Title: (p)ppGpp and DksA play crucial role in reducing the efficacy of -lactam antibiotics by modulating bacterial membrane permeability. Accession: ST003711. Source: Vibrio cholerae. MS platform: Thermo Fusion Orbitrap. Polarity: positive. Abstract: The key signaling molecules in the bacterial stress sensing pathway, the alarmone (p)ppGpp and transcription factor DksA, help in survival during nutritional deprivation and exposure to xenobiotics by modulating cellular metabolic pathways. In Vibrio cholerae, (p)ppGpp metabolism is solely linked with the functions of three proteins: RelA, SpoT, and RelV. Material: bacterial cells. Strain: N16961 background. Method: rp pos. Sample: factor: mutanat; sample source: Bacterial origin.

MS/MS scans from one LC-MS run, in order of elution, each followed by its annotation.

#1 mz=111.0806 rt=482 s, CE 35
- (55.0544, 56%) "C4H7+"
- (61.9808, 21%)
- (69.0701, 61%) "C5H9+"
- (91.0547, 25%)
- (95.0494, 26%) "C6H7O+"
- (111.0808, 100%) "C7H11O+ (precursor)"
What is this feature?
The ion is C7H11O+. Possibly formed in the source.

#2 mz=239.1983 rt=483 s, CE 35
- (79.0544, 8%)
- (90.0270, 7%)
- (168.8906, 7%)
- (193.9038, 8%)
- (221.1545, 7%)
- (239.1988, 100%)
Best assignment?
No annotation.

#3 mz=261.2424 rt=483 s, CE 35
- (56.0539, 2%)
- (57.0702, 38%) "C4H9+"
- (59.0495, 100%) "C3H7O+"
- (65.0600, 2%)
- (71.0859, 28%) "C5H11+"
- (85.1016, 18%) "C6H13+"
- (103.0758, 29%) "C5H11O2+"
- (121.0864, 2%)
Which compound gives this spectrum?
Ion C15H33O3+, likely [M+H]+ of C15H32O3; structure open. Class: Organooxygen compounds.
Chance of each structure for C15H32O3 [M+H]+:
1-[2-(2-methoxyethoxy)ethoxy]decane, CCCCCCCCCCOCCOCCOC, p=0.45
something else, p=0.55

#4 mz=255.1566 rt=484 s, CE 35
- (55.0545, 9%) "C4H7+"
- (57.0702, 10%) "C4H9+"
- (69.0701, 8%) "C5H9+"
- (71.0327, 6%)
- (81.0703, 10%) "C6H9+"
- (83.0857, 5%) "C6H11+"
- (93.0703, 9%) "C7H9+"
- (95.0858, 8%) "C7H11+"
- (121.1014, 6%) "C9H13+"
- (148.1585, 5%)
- (215.0884, 5%)
- (225.0424, 7%)
- (255.1575, 100%) "C12H24NaO4+ (precursor)"
Best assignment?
The ion is C12H24NaO4+. Another ion of the same compound would help confirm this.

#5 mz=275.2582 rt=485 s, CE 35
- (57.0702, 31%) "C4H9+"
- (59.0495, 100%) "C3H7O+"
- (69.0702, 6%) "C5H9+"
- (70.0029, 1%)
- (71.0859, 64%) "C5H11+"
- (75.0554, 1%)
- (75.0745, 1%)
- (80.0850, 1%)
- (83.0859, 3%)
- (85.1016, 50%) "C6H13+"
- (97.1015, 2%)
- (109.8571, 1%)
- (117.0915, 7%) "C6H13O2+"
- (135.1019, 3%)
- (153.0768, 1%)
What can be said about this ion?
Ion C16H35O3+, likely [M+H]+ of C16H34O3; structure open.
Chance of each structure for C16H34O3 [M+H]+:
1-(1-decoxypropan-2-yloxy)propan-2-ol, CCCCCCCCCCOCC(C)OCC(C)O, p=0.11
CC(C)CCCC(C)CCOCC(C)OCC(C)O (in silico), p=0.08
something else, p=0.81

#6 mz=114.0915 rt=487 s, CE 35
- (55.0181, 2%) "C3H3O+"
- (55.0546, 6%) "C4H7+"
- (67.0545, 2%) "C5H7+"
- (68.0497, 3%) "C4H6N+"
- (69.0703, 11%) "C5H9+"
- (71.0856, 1%) "C5H11+"
- (72.0809, 2%) "C4H10N+"
- (79.0546, 15%) "C6H7+"
- (81.0198, 1%)
- (95.0493, 1%)
- (96.0813, 7%) "C6H10N+"
- (97.0651, 3%) "C6H9O+"
- (114.0918, 100%) "C6H12NO+ (precursor)"
What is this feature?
The ion is C6H12NO+.

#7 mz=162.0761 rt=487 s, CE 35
- (70.0655, 11%) "C4H8N+"
- (72.0447, 2%)
- (73.0288, 100%) "C3H5O2+"
- (116.0711, 22%) "C5H10NO2+"
- (144.0660, 2%)
- (162.0764, 2%) "C6H12NO4+ (precursor)"
Annotation?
The ion is C6H12NO4+.

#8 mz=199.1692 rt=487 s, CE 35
- (55.0546, 17%) "C4H7+"
- (57.0703, 4%)
- (58.9429, 5%)
- (69.0703, 100%) "C5H9+"
- (71.0493, 3%)
- (74.0968, 9%)
- (75.9456, 2%)
- (76.9534, 6%)
- (79.0546, 3%)
- (83.0857, 6%) "C6H11+"
- (88.9532, 3%)
- (100.0761, 3%)
- (104.9486, 13%)
- (106.9643, 10%)
- (111.1173, 27%) "C8H15+"
- (120.9434, 4%)
- (152.9695, 4%)
- (153.0551, 6%)
Best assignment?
The ion is C12H23O2+.
